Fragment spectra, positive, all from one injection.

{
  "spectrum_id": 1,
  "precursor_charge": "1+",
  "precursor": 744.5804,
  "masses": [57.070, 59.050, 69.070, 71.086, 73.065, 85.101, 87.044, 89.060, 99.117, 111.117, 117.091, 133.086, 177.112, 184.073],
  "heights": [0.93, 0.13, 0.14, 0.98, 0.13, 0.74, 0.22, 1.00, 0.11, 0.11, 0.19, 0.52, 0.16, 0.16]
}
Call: Likely formula C38H78O12 ([M+NH4]+, ion C38H82NO12+). (p = 0.96). Eluted at 5.6 min.
Possible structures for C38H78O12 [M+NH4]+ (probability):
- CCCCCCCCCCCCCCCCOCCOCCOCCOCCOCCOCCOCCOCCOCCOCCOCCO: 0.44
- other: 0.56
Peak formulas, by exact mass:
- 57.070: C4H9+
- 59.050: C3H7O+
- 69.070: C5H9+
- 71.086: C5H11+
- 73.065: C4H9O+
- 85.101: C6H13+
- 87.044: C4H7O2+
- 89.060: C4H9O2+
- 99.117: C7H15+
- 111.117: C8H15+
- 117.091: C6H13O2+
- 133.086: C6H13O3+
- 177.112: C8H17O4+
- 184.073: C9H12O4+•

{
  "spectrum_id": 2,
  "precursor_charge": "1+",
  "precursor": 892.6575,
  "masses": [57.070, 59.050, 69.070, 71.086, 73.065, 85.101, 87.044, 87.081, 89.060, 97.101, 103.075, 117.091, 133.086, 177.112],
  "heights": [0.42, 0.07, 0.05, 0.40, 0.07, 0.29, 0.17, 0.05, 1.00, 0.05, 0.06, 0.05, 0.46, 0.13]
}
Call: Likely formula C44H90O16 ([M+NH4]+, ion C44H94NO16+). Class: Organooxygen compounds. (p = 0.94). Eluted at 5.6 min.
Possible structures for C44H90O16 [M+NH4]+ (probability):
- CCCCCCCCCCCCCCOCCOCCOCCOCCOCCOCCOCCOCCOCCOCCOCCOCCOCCOCCOCCO: 0.30
- other: 0.70
Peak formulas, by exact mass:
- 57.070: C4H9+
- 59.050: C3H7O+
- 69.070: C5H9+
- 71.086: C5H11+
- 73.065: C4H9O+
- 85.101: C6H13+
- 87.044: C4H7O2+
- 87.081: C5H11O+
- 89.060: C4H9O2+
- 97.101: C7H13+
- 103.075: C5H11O2+
- 117.091: C6H13O2+
- 133.086: C6H13O3+
- 177.112: C8H17O4+

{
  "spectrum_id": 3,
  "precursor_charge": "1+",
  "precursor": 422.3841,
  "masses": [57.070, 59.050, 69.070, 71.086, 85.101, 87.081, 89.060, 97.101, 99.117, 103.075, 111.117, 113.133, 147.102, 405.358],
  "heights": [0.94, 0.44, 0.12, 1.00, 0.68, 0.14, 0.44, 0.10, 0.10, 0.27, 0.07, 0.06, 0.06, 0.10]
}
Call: Likely formula C23H48O5 ([M+NH4]+, ion C23H52NO5+). Class: Organooxygen compounds. (p = 0.93). Eluted at 5.8 min.
Peak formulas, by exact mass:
- 57.070: C4H9+
- 59.050: C3H7O+
- 69.070: C5H9+
- 71.086: C5H11+
- 85.101: C6H13+
- 87.081: C5H11O+
- 97.101: C7H13+
- 99.117: C7H15+
- 103.075: C5H11O2+
- 111.117: C8H15+
- 113.133: C8H17+
- 147.102: C7H15O3+
- 405.358: C23H49O5+ loss of NH3

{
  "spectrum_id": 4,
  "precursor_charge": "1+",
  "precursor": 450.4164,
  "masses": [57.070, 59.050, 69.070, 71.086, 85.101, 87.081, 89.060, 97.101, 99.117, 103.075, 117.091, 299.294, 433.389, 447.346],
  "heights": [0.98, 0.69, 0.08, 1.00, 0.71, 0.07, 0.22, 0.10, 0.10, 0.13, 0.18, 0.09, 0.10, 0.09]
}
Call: Likely formula C25H52O5 ([M+NH4]+, ion C25H56NO5+). (p = 0.93). Eluted at 6.1 min.
Possible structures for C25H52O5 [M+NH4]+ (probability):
- CCCCCCCCCCCCCOCC(C)OCC(C)OCC(C)OCC(C)O (in silico): 0.19
- other: 0.81
Peak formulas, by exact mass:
- 57.070: C4H9+
- 59.050: C3H7O+
- 69.070: C5H9+
- 71.086: C5H11+
- 85.101: C6H13+
- 87.081: C5H11O+
- 97.101: C7H13+
- 99.117: C7H15+
- 103.075: C5H11O2+
- 117.091: C6H13O2+
- 433.389: C25H53O5+ loss of NH3

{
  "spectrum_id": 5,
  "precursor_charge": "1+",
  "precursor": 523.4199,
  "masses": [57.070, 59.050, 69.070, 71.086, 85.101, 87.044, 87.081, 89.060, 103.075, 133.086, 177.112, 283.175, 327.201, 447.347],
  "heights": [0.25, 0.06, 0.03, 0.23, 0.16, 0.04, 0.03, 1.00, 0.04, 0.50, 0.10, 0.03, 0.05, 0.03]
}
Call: Likely formula C28H58O8 ([M+H]+, ion C28H59O8+). Class: Organooxygen compounds. (p = 0.98). Eluted at 5.7 min.
Possible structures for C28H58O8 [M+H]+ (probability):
- CCCCCCCCCCCCCCOCCOCCOCCOCCOCCOCCOCCO: 0.48
- CCCCCCCCCCCC(C)COCCOCCOCCOCCOCCOCCOCCO (in silico): 0.03
- other: 0.49
Peak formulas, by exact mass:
- 57.070: C4H9+
- 59.050: C3H7O+
- 71.086: C5H11+
- 85.101: C6H13+
- 87.044: C4H7O2+
- 103.075: C5H11O2+
- 327.201: C14H31O8+ loss of C14H28

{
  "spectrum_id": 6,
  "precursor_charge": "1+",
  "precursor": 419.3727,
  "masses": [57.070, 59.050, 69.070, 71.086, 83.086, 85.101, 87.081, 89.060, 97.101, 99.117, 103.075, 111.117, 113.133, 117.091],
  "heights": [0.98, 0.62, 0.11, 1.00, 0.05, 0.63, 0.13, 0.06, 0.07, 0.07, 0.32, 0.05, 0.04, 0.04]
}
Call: Likely formula C24H50O5 ([M+H]+, ion C24H51O5+). (p = 0.92). Eluted at 5.9 min.
Possible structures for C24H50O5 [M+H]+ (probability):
- CCCCCCCCCCCCOCC(C)OCC(C)OCC(C)OCC(C)O: 0.09
- CCCCCCCCCCCCCOCC(C)OCC(C)OCC(C)OCCO (in silico): 0.03
- other: 0.88
Peak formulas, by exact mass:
- 57.070: C4H9+
- 59.050: C3H7O+
- 69.070: C5H9+
- 71.086: C5H11+
- 83.086: C6H11+
- 85.101: C6H13+
- 87.081: C5H11O+
- 97.101: C7H13+
- 99.117: C7H15+
- 103.075: C5H11O2+
- 111.117: C8H15+
- 117.091: C6H13O2+

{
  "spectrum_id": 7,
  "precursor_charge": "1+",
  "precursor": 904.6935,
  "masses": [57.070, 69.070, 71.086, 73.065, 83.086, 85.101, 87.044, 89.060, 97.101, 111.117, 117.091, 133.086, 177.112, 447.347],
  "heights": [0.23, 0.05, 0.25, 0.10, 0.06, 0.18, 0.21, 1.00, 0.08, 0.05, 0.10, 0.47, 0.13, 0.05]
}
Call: Likely formula C46H94O15 ([M+NH4]+, ion C46H98NO15+). Class: Organooxygen compounds. (p = 0.93). Eluted at 6.2 min.
Possible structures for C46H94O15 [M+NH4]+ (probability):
- CCCCCCCCCCCCCCCCCCOCCOCCOCCOCCOCCOCCOCCOCCOCCOCCOCCOCCOCCOCCO: 0.49
- other: 0.51
Peak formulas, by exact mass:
- 57.070: C4H9+
- 69.070: C5H9+
- 71.086: C5H11+
- 73.065: C4H9O+
- 83.086: C6H11+
- 85.101: C6H13+
- 87.044: C4H7O2+
- 89.060: C4H9O2+
- 97.101: C7H13+
- 111.117: C8H15+
- 117.091: C6H13O2+
- 133.086: C6H13O3+
- 177.112: C8H17O4+
- 447.347: C28H47O4+

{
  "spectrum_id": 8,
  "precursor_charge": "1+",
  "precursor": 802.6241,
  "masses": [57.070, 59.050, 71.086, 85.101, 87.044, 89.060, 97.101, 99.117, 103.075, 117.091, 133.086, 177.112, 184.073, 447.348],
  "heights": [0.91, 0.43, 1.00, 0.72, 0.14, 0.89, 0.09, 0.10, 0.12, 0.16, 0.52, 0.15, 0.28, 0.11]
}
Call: Likely formula C41H84O13 ([M+NH4]+, ion C41H88NO13+). Class: Organooxygen compounds. (p = 0.92). Eluted at 6.0 min.
Possible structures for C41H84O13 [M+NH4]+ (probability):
- CCCCCCCCCCCCOCC(C)OCC(C)OCC(C)OCC(C)OCC(C)OCCOCCOCCOCCOCCOCCOCCO (in silico): 0.14
- other: 0.86
Peak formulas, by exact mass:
- 57.070: C4H9+
- 59.050: C3H7O+
- 71.086: C5H11+
- 85.101: C6H13+
- 87.044: C4H7O2+
- 89.060: C4H9O2+
- 97.101: C7H13+
- 99.117: C7H15+
- 103.075: C5H11O2+
- 117.091: C6H13O2+
- 133.086: C6H13O3+
- 177.112: C8H17O4+
- 184.073: C9H12O4+•

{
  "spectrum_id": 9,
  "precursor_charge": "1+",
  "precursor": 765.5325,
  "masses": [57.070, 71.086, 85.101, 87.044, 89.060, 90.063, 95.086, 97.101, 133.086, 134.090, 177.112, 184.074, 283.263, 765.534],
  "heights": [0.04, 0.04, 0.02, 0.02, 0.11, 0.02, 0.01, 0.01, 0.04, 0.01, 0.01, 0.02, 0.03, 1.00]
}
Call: Likely formula C38H78O13 ([M+Na]+, ion C38H78NaO13+). Class: Organooxygen compounds. Another ion of the same compound would help confirm this. (p = 0.91). Eluted at 5.6 min.
Peak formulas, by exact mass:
- 57.070: C4H9+
- 71.086: C5H11+
- 85.101: C6H13+
- 87.044: C4H7O2+
- 89.060: C4H9O2+
- 95.086: C7H11+
- 97.101: C7H13+
- 133.086: C6H13O3+
- 177.112: C8H17O4+
- 184.074: C9H12O4+•
- 283.263: C18H35O2+
- 765.534: precursor

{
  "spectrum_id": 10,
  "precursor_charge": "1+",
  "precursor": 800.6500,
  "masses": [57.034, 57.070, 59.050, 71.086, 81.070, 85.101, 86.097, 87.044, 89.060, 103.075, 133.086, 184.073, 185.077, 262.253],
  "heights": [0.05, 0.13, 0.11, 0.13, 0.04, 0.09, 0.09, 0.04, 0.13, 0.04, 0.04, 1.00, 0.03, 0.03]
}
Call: Level 3: PC O-38:2 | C46H90NO7P | [M+H]+. Eluted at 6.3 min.
Peak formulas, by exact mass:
- 57.034: C3H5O+
- 57.070: C4H9+
- 59.050: C3H7O+
- 71.086: C5H11+
- 81.070: C6H9+
- 85.101: C6H13+
- 86.097: C5H12N+
- 103.075: C5H11O2+
- 184.073: C5H15NO4P+

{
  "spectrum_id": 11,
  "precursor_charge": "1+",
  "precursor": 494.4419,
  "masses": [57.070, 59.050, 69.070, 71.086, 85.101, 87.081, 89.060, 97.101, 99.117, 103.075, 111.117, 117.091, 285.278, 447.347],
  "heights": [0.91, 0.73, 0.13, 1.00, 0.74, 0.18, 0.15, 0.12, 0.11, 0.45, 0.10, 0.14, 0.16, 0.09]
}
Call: Likely formula C27H56O6 ([M+NH4]+, ion C27H60NO6+). Class: Organooxygen compounds. (p = 0.97). Eluted at 6.0 min.
Possible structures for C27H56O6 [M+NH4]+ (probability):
- CCCCCCCCCCCCOCC(C)OCC(C)OCC(C)OCC(C)OCC(C)O (in silico): 0.19
- CCCCCCCCCCCCOC(C)COC(C)COC(C)COC(C)COC(C)CO: 0.12
- other: 0.69
Peak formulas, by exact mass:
- 57.070: C4H9+
- 59.050: C3H7O+
- 69.070: C5H9+
- 71.086: C5H11+
- 85.101: C6H13+
- 87.081: C5H11O+
- 97.101: C7H13+
- 99.117: C7H15+
- 103.075: C5H11O2+
- 111.117: C8H15+
- 117.091: C6H13O2+

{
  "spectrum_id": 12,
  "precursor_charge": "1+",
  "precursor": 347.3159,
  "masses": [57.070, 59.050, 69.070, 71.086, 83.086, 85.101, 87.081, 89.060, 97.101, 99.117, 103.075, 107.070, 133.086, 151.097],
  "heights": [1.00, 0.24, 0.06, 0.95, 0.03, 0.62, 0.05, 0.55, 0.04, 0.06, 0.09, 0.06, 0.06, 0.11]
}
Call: Likely formula C20H42O4 ([M+H]+, ion C20H43O4+). Class: Organooxygen compounds. (p = 0.99). Eluted at 5.7 min.
Peak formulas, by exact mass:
- 57.070: C4H9+
- 59.050: C3H7O+
- 69.070: C5H9+
- 71.086: C5H11+
- 85.101: C6H13+
- 87.081: C5H11O+
- 97.101: C7H13+
- 99.117: C7H15+
- 103.075: C5H11O2+
- 107.070: C4H11O3+
- 151.097: C6H15O4+ loss of C14H28

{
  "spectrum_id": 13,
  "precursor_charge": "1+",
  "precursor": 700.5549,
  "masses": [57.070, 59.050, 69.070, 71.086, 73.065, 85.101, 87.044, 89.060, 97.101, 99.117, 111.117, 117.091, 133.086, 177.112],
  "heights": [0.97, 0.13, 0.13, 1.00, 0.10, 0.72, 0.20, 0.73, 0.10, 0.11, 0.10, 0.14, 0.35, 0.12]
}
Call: Likely formula C36H74O11 ([M+NH4]+, ion C36H78NO11+). Class: Organooxygen compounds. (p = 0.95). Eluted at 5.7 min.
Possible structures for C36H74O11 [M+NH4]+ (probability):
- CCCCCCCCCCCCCOCCOCCOCCOCCOCCOCCOCCOCCOCCOCCOC(C)C: 0.11
- CCCCCCCCCCCCCOCC(C)OCC(C)OCC(C)OCCOCCOCCOCCOCCOCCOCCO: 0.08
- CCCCCCCCCCCCCCCCOCCOCCOCCOCCOCCOCCOCCOCCOCCOCCO: 0.05
- other: 0.76
Peak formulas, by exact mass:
- 57.070: C4H9+
- 59.050: C3H7O+
- 69.070: C5H9+
- 71.086: C5H11+
- 73.065: C4H9O+
- 85.101: C6H13+
- 87.044: C4H7O2+
- 89.060: C4H9O2+
- 97.101: C7H13+
- 99.117: C7H15+
- 111.117: C8H15+
- 117.091: C6H13O2+
- 133.086: C6H13O3+
- 177.112: C8H17O4+

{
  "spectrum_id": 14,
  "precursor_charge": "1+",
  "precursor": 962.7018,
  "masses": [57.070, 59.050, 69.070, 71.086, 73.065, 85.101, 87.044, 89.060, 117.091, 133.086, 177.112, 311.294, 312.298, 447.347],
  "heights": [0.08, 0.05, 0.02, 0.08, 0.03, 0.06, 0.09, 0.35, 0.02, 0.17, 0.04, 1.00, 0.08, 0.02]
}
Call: Likely formula C48H96O17 ([M+NH4]+, ion C48H100NO17+). (p = 0.92). Eluted at 5.9 min.
Possible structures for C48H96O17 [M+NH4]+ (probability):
- CCCCCCCCCCCCCCCCCC(=O)OCCOCCOCCOCCOCCOCCOCCOCCOCCOCCOCCOCCOCCOCCOCCO (in silico): 0.20
- other: 0.80
Peak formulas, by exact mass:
- 57.070: C4H9+
- 59.050: C3H7O+
- 71.086: C5H11+
- 85.101: C6H13+
- 87.044: C4H7O2+
- 89.060: C4H9O2+
- 133.086: C6H13O3+
- 177.112: C8H17O4+
- 311.294: C20H39O2+

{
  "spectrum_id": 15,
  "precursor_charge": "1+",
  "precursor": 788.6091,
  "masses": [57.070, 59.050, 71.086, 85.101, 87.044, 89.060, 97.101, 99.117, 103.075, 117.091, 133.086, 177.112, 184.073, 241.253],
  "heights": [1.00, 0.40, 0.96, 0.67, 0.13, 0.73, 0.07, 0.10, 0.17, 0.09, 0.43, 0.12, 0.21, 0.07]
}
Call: Likely formula C40H82O13 ([M+NH4]+, ion C40H86NO13+). Class: Organooxygen compounds. (p = 0.94). Eluted at 5.8 min.
Possible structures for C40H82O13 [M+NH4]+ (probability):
- CCCCCCCCCCCCOCC(C)OCC(C)OCC(C)OCC(C)OCCOCCOCCOCCOCCOCCOCCOCCO (in silico): 0.17
- CCCCCCCCCCCCCCCCOCCOCCOCCOCCOCCOCCOCCOCCOCCOCCOCCOCCO: 0.03
- other: 0.80
Peak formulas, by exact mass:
- 57.070: C4H9+
- 59.050: C3H7O+
- 71.086: C5H11+
- 85.101: C6H13+
- 87.044: C4H7O2+
- 89.060: C4H9O2+
- 97.101: C7H13+
- 99.117: C7H15+
- 103.075: C5H11O2+
- 117.091: C6H13O2+
- 133.086: C6H13O3+
- 177.112: C8H17O4+
- 184.073: C9H12O4+•
- 241.253: C16H33O+

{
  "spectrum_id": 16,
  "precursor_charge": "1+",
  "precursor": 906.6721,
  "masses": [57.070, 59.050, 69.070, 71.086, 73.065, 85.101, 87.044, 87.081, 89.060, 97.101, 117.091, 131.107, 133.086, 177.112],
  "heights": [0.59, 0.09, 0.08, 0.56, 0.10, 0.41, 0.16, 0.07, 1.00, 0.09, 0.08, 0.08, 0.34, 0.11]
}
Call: Likely formula C45H92O16 ([M+NH4]+, ion C45H96NO16+). Class: Organooxygen compounds. (p = 0.94). Eluted at 5.6 min.
Peak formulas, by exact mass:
- 57.070: C4H9+
- 59.050: C3H7O+
- 69.070: C5H9+
- 71.086: C5H11+
- 73.065: C4H9O+
- 85.101: C6H13+
- 87.044: C4H7O2+
- 87.081: C5H11O+
- 89.060: C4H9O2+
- 97.101: C7H13+
- 117.091: C6H13O2+
- 131.107: C7H15O2+
- 133.086: C6H13O3+
- 177.112: C8H17O4+

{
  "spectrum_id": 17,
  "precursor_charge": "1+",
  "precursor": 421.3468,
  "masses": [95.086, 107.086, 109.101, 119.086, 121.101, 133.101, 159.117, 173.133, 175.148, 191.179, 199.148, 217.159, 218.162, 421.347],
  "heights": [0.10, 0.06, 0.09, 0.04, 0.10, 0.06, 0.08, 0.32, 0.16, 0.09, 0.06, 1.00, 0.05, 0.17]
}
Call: Ion formula C30H45O+; adduct and structure open. (p = 0.98). Eluted at 6.3 min.
Peak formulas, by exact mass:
- 95.086: C7H11+
- 107.086: C8H11+
- 109.101: C8H13+
- 119.086: C9H11+
- 121.101: C9H13+
- 133.101: C10H13+
- 159.117: C12H15+
- 173.133: C13H17+
- 175.148: C13H19+
- 191.179: C14H23+
- 199.148: C15H19+
- 217.159: C15H21O+
- 421.347: precursor

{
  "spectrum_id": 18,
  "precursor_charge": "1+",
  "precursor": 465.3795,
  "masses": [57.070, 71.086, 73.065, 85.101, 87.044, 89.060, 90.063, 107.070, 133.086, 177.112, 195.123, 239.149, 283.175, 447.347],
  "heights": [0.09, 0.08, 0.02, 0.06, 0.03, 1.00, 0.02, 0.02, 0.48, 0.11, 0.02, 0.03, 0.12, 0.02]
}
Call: Likely formula C25H52O7 ([M+H]+, ion C25H53O7+). (p = 0.98). Eluted at 5.6 min.
Possible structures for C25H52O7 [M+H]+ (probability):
- CCCCCCCCCCCCCOCCOCCOCCOCCOCCOCCO: 0.18
- CCCCCCCCCCCC(C)OCCOCCOCCOCCOCCOCCO (in silico): 0.09
- other: 0.73
Peak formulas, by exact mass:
- 57.070: C4H9+
- 71.086: C5H11+
- 85.101: C6H13+
- 283.175: C12H27O7+ loss of C13H26

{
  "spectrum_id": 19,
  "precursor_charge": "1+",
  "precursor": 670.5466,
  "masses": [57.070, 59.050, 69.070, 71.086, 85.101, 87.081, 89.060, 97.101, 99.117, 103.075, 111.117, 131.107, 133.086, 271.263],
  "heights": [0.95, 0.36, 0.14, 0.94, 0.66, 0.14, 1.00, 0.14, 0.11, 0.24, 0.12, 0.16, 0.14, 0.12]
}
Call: Likely formula C35H72O10 ([M+NH4]+, ion C35H76NO10+). (p = 0.97). Eluted at 5.9 min.
Possible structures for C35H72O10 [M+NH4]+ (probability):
- CCCCCCCCCCCCOCC(C)OCC(C)OCC(C)OCC(C)OCC(C)OCCOCCOCCOCCO: 0.49
- other: 0.51
Peak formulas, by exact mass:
- 57.070: C4H9+
- 59.050: C3H7O+
- 69.070: C5H9+
- 71.086: C5H11+
- 85.101: C6H13+
- 87.081: C5H11O+
- 97.101: C7H13+
- 99.117: C7H15+
- 103.075: C5H11O2+
- 111.117: C8H15+
- 131.107: C7H15O2+
- 271.263: C17H35O2+

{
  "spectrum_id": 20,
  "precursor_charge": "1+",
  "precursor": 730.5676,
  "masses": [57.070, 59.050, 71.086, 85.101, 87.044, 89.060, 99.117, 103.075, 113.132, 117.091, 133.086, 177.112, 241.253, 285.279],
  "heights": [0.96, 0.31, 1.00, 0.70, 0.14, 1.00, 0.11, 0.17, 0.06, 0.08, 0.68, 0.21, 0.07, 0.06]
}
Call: Likely formula C37H76O12 ([M+NH4]+, ion C37H80NO12+). (p = 0.98). Eluted at 5.8 min.
Possible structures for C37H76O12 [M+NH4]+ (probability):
- CCCCCCCCCCCCOCC(C)OCC(C)OCC(C)OCCOCCOCCOCCOCCOCCOCCOCCO (in silico): 0.12
- CCCCCCCCCCCCCCCOCCOCCOCCOCCOCCOCCOCCOCCOCCOCCOCCO: 0.06
- other: 0.82
Peak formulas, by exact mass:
- 57.070: C4H9+
- 59.050: C3H7O+
- 71.086: C5H11+
- 85.101: C6H13+
- 87.044: C4H7O2+
- 89.060: C4H9O2+
- 99.117: C7H15+
- 103.075: C5H11O2+
- 113.132: C8H17+
- 117.091: C6H13O2+
- 133.086: C6H13O3+
- 177.112: C8H17O4+
- 241.253: C16H33O+
- 285.279: C18H37O2+

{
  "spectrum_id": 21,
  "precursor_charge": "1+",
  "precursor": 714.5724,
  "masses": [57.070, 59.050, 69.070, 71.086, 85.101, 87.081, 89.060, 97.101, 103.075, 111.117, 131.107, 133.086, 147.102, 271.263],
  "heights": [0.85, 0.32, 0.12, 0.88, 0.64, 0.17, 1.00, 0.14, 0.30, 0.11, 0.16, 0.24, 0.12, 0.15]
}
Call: Likely formula C37H76O11 ([M+NH4]+, ion C37H80NO11+). Class: Organooxygen compounds. (p = 0.94). Eluted at 5.9 min.
Peak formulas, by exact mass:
- 57.070: C4H9+
- 59.050: C3H7O+
- 69.070: C5H9+
- 71.086: C5H11+
- 85.101: C6H13+
- 87.081: C5H11O+
- 97.101: C7H13+
- 103.075: C5H11O2+
- 111.117: C8H15+
- 131.107: C7H15O2+
- 147.102: C7H15O3+
- 271.263: C17H35O2+

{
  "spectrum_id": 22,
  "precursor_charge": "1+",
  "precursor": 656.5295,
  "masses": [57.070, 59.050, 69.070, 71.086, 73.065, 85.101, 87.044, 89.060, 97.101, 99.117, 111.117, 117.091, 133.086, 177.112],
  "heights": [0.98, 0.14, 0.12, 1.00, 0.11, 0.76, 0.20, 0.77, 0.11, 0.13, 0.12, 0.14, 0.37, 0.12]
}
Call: Likely formula C34H70O10 ([M+NH4]+, ion C34H74NO10+). Class: Organooxygen compounds. (p = 0.99). Eluted at 5.7 min.
Possible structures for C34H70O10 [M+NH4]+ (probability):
- CCCCCCCCCCCCOCC(C)OCC(C)OCC(C)OCC(C)OCCOCCOCCOCCOCCO: 0.26
- CCCCCCCCCCCCCOCC(C)OCC(C)OCC(C)OCCOCCOCCOCCOCCOCCO: 0.06
- other: 0.68
Peak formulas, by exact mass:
- 57.070: C4H9+
- 59.050: C3H7O+
- 69.070: C5H9+
- 71.086: C5H11+
- 73.065: C4H9O+
- 85.101: C6H13+
- 87.044: C4H7O2+
- 97.101: C7H13+
- 99.117: C7H15+
- 111.117: C8H15+
- 117.091: C6H13O2+

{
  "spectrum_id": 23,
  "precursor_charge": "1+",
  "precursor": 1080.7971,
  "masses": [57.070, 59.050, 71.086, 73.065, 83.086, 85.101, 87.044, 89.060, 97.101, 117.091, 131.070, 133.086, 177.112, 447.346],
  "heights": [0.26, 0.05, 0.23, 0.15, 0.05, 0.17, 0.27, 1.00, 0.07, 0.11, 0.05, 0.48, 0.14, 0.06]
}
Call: Likely formula C54H110O19 ([M+NH4]+, ion C54H114NO19+). Class: Organooxygen compounds. (p = 0.94). Eluted at 6.2 min.
Possible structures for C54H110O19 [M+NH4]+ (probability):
- CCCCCCCCCCCCCCCCCCOCCOCCOCCOCCOCCOCCOCCOCCOCCOCCOCCOCCOCCOCCOCCOCCOCCOCCO: 0.44
- other: 0.56
Peak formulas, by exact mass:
- 57.070: C4H9+
- 59.050: C3H7O+
- 71.086: C5H11+
- 73.065: C4H9O+
- 83.086: C6H11+
- 85.101: C6H13+
- 87.044: C4H7O2+
- 89.060: C4H9O2+
- 97.101: C7H13+
- 117.091: C6H13O2+
- 131.070: C6H11O3+
- 133.086: C6H13O3+
- 177.112: C8H17O4+
- 447.346: C28H47O4+

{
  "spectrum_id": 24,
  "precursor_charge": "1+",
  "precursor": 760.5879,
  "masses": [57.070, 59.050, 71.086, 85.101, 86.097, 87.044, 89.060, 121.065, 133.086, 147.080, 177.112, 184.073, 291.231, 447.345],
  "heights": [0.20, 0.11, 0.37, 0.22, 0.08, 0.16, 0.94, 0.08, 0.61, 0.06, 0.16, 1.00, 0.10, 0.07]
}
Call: Fragments are those of a phosphatidylcholine. Mass fits PC 34:1, C42H82NO8P, as [M+H]+. Only the total of carbons and double bonds is known. Eluted at 6.2 min.
Peak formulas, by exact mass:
- 57.070: C4H9+
- 59.050: C3H7O+
- 71.086: C5H11+
- 85.101: C6H13+
- 86.097: C5H12N+
- 87.044: C4H7O2+
- 121.065: C8H9O+
- 147.080: C10H11O+
- 184.073: C5H15NO4P+
- 291.231: C19H31O2+

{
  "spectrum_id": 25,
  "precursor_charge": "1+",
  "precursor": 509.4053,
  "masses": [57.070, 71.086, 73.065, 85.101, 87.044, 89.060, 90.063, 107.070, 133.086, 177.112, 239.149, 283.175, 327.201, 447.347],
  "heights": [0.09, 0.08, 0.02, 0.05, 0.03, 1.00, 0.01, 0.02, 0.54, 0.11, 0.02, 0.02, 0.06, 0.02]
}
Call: Likely formula C27H56O8 ([M+H]+, ion C27H57O8+). Class: Organooxygen compounds. (p = 0.96). Eluted at 5.5 min.
Possible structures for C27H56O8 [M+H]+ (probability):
- CCCCCCCCCCCCCOCCOCCOCCOCCOCCOCCOCCO: 0.17
- CCCCCCCCCCCC(C)OCCOCCOCCOCCOCCOCCOCCO (in silico): 0.08
- CC(C)CCCCCCCCCCOCCOCCOCCOCCOCCOCCOCCO: 0.04
- other: 0.71
Peak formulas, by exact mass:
- 57.070: C4H9+
- 71.086: C5H11+
- 85.101: C6H13+
- 327.201: C14H31O8+ loss of C13H26

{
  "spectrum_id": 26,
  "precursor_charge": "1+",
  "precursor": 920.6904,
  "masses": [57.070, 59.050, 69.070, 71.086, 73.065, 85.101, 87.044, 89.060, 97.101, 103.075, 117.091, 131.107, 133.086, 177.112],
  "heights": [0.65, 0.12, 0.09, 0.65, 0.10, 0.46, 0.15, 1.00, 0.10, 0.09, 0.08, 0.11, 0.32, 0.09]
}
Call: Likely formula C46H94O16 ([M+NH4]+, ion C46H98NO16+). (p = 0.94). Eluted at 5.7 min.
Peak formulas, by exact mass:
- 57.070: C4H9+
- 59.050: C3H7O+
- 69.070: C5H9+
- 71.086: C5H11+
- 73.065: C4H9O+
- 85.101: C6H13+
- 87.044: C4H7O2+
- 89.060: C4H9O2+
- 97.101: C7H13+
- 103.075: C5H11O2+
- 117.091: C6H13O2+
- 131.107: C7H15O2+
- 133.086: C6H13O3+
- 177.112: C8H17O4+

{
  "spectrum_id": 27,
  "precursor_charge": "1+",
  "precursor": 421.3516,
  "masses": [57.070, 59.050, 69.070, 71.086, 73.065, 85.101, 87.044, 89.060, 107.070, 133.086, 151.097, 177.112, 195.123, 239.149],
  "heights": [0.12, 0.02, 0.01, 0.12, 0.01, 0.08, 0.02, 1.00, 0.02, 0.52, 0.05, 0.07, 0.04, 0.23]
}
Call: Likely formula C23H48O6 ([M+H]+, ion C23H49O6+). Class: Organooxygen compounds. (p = 0.98). Eluted at 5.6 min.
Possible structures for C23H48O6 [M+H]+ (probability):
- 2-[2-[2-[2-(2-tridecoxyethoxy)ethoxy]ethoxy]ethoxy]ethanol, CCCCCCCCCCCCCOCCOCCOCCOCCOCCO: 0.48
- other: 0.52
Peak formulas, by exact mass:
- 57.070: C4H9+
- 71.086: C5H11+
- 85.101: C6H13+
- 151.097: C6H15O4+
- 195.123: C8H19O5+
- 239.149: C10H23O6+ loss of C13H26

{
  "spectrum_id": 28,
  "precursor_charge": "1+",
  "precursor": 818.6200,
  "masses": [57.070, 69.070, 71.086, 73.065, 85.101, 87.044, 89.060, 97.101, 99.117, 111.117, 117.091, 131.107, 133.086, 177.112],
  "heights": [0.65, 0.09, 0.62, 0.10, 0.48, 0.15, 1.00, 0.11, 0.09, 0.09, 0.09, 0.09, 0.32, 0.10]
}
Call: Likely formula C41H84O14 ([M+NH4]+, ion C41H88NO14+). (p = 0.90). Eluted at 5.6 min.
Possible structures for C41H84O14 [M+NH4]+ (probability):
- CCCCCCCCCCCCCCCOCCOCCOCCOCCOCCOCCOCCOCCOCCOCCOCCOCCOCCO: 0.51
- other: 0.49
Peak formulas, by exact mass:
- 57.070: C4H9+
- 69.070: C5H9+
- 71.086: C5H11+
- 73.065: C4H9O+
- 85.101: C6H13+
- 87.044: C4H7O2+
- 89.060: C4H9O2+
- 97.101: C7H13+
- 99.117: C7H15+
- 111.117: C8H15+
- 117.091: C6H13O2+
- 131.107: C7H15O2+
- 133.086: C6H13O3+
- 177.112: C8H17O4+

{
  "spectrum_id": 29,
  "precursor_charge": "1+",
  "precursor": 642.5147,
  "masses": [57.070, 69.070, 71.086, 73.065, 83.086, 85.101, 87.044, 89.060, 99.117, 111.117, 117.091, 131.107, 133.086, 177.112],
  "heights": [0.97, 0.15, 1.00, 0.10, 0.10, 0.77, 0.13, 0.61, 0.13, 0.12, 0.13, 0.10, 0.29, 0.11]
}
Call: Likely formula C33H68O10 ([M+NH4]+, ion C33H72NO10+). Class: Organooxygen compounds. (p = 0.96). Eluted at 5.6 min.
Possible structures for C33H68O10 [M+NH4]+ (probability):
- CCCCCCCCCCCCCCCOCCOCCOCCOCCOCCOCCOCCOCCOCCO: 0.30
- other: 0.70
Peak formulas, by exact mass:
- 57.070: C4H9+
- 69.070: C5H9+
- 71.086: C5H11+
- 73.065: C4H9O+
- 83.086: C6H11+
- 85.101: C6H13+
- 87.044: C4H7O2+
- 89.060: C4H9O2+
- 99.117: C7H15+
- 111.117: C8H15+
- 117.091: C6H13O2+
- 131.107: C7H15O2+
- 133.086: C6H13O3+
- 177.112: C8H17O4+

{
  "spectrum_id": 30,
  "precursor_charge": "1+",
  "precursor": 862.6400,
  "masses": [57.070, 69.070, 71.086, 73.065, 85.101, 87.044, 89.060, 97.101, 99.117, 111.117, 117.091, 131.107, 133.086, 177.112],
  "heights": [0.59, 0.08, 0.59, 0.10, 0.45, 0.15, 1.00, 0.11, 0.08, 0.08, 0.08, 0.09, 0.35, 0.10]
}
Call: Likely formula C43H88O15 ([M+NH4]+, ion C43H92NO15+). Class: Organooxygen compounds. (p = 0.93). Eluted at 5.6 min.
Peak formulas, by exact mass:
- 57.070: C4H9+
- 69.070: C5H9+
- 71.086: C5H11+
- 73.065: C4H9O+
- 85.101: C6H13+
- 87.044: C4H7O2+
- 89.060: C4H9O2+
- 97.101: C7H13+
- 99.117: C7H15+
- 111.117: C8H15+
- 117.091: C6H13O2+
- 131.107: C7H15O2+
- 133.086: C6H13O3+
- 177.112: C8H17O4+

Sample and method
Source: Homo sapiens
MS platform: Q Exactive
Method: C18 positive ESI, Q Exactive
Material: vagina
Extract: ethanol-water (9:1)
Clinical group: healthy
Data set: Amerindians UrbanizationGradient
